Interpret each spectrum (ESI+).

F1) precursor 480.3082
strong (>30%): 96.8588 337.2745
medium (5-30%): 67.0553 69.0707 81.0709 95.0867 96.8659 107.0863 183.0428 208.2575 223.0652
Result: The ion is C23H47NO7P+. Confidence 0.91.
Fragment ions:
- 67.0553 = C5H7+
- 69.0707 = C5H9+
- 81.0709 = C6H9+
- 95.0867 = C7H11+
- 107.0863 = C8H11+
- 183.0428 = C5H12O5P+
- 337.2745 = C21H37O3+

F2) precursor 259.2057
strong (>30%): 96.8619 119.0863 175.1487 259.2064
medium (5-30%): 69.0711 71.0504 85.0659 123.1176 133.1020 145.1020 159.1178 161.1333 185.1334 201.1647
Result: The ion is C18H27O+. Possibly formed in the source. Confidence 1.00.
Fragment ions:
- 69.0711 = C5H9+
- 71.0504 = C4H7O+
- 85.0659 = C5H9O+
- 119.0863 = C9H11+
- 123.1176 = C9H15+
- 133.1020 = C10H13+
- 145.1020 = C11H13+
- 159.1178 = C12H15+
- 161.1333 = C12H17+ (loss of C6H10O)
- 175.1487 = C13H19+ (loss of C5H8O)
- 185.1334 = C14H17+ (loss of C4H10O)
- 201.1647 = C15H21+ (loss of C3H6O)
- 259.2064 = C18H27O+ (precursor)

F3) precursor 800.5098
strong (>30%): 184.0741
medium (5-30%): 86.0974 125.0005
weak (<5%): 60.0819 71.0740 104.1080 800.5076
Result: The ion is C42H75NO11P+. Confidence 0.90.
Fragment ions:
- 60.0819 = C3H10N+
- 86.0974 = C5H12N+
- 125.0005 = C2H6O4P+
- 184.0741 = C5H15NO4P+
- 800.5076 = C42H75NO11P+ (precursor)

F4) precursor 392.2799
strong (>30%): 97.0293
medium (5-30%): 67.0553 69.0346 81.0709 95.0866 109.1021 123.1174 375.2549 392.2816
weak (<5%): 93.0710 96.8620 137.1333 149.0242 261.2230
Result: The ion is C23H38NO4+. Confidence 0.99.
Fragment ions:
- 67.0553 = C5H7+
- 69.0346 = C4H5O+
- 81.0709 = C6H9+
- 93.0710 = C7H9+
- 95.0866 = C7H11+
- 97.0293 = C5H5O2+
- 109.1021 = C8H13+
- 123.1174 = C9H15+
- 137.1333 = C10H17+
- 375.2549 = C23H35O4+ (loss of NH3)
- 392.2816 = C23H38NO4+ (precursor)

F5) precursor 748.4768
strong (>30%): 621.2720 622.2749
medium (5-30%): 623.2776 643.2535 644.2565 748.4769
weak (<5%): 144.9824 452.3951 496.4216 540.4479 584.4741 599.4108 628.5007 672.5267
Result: Unassigned.

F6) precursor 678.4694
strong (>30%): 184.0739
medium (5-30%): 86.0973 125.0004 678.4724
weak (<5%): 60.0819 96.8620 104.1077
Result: The ion is C35H69NO9P+. Class: Glycerophospholipids. Confidence 0.98.
Fragment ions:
- 60.0819 = C3H10N+
- 86.0973 = C5H12N+
- 125.0004 = C2H6O4P+
- 184.0739 = C5H15NO4P+
- 678.4724 = C35H69NO9P+ (precursor)

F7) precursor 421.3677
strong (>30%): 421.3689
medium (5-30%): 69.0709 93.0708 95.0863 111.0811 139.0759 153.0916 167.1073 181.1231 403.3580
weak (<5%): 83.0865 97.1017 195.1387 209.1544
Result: The ion is C27H49O3+. Confidence 0.99.
Fragment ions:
- 69.0709 = C5H9+
- 83.0865 = C6H11+
- 93.0708 = C7H9+
- 95.0863 = C7H11+
- 97.1017 = C7H13+
- 111.0811 = C7H11O+
- 139.0759 = C8H11O2+
- 153.0916 = C9H13O2+
- 167.1073 = C10H15O2+
- 181.1231 = C11H17O2+
- 195.1387 = C12H19O2+
- 209.1544 = C13H21O2+
- 403.3580 = C27H47O2+ (loss of H2O)
- 421.3689 = C27H49O3+ (precursor)

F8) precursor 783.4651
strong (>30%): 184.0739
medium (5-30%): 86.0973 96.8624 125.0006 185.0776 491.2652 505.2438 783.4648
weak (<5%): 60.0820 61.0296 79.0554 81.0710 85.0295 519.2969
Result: No confident match or formula.

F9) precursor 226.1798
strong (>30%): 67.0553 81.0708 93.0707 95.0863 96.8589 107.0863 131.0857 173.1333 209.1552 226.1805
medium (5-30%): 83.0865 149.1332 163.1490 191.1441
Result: The ion is C13H24NO2+. Confidence 1.00.
Fragment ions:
- 67.0553 = C5H7+
- 81.0708 = C6H9+
- 83.0865 = C6H11+
- 93.0707 = C7H9+
- 95.0863 = C7H11+
- 107.0863 = C8H11+
- 131.0857 = C10H11+ (loss of C3H13NO2)
- 149.1332 = C11H17+ (loss of C2H7NO2)
- 163.1490 = C12H19+ (loss of CH5NO2)
- 173.1333 = C13H17+ (loss of 2 H2O + NH3)
- 191.1441 = C13H19O+ (loss of H2O + NH3)
- 209.1552 = C13H21O2+ (loss of NH3)
- 226.1805 = C13H24NO2+ (precursor)
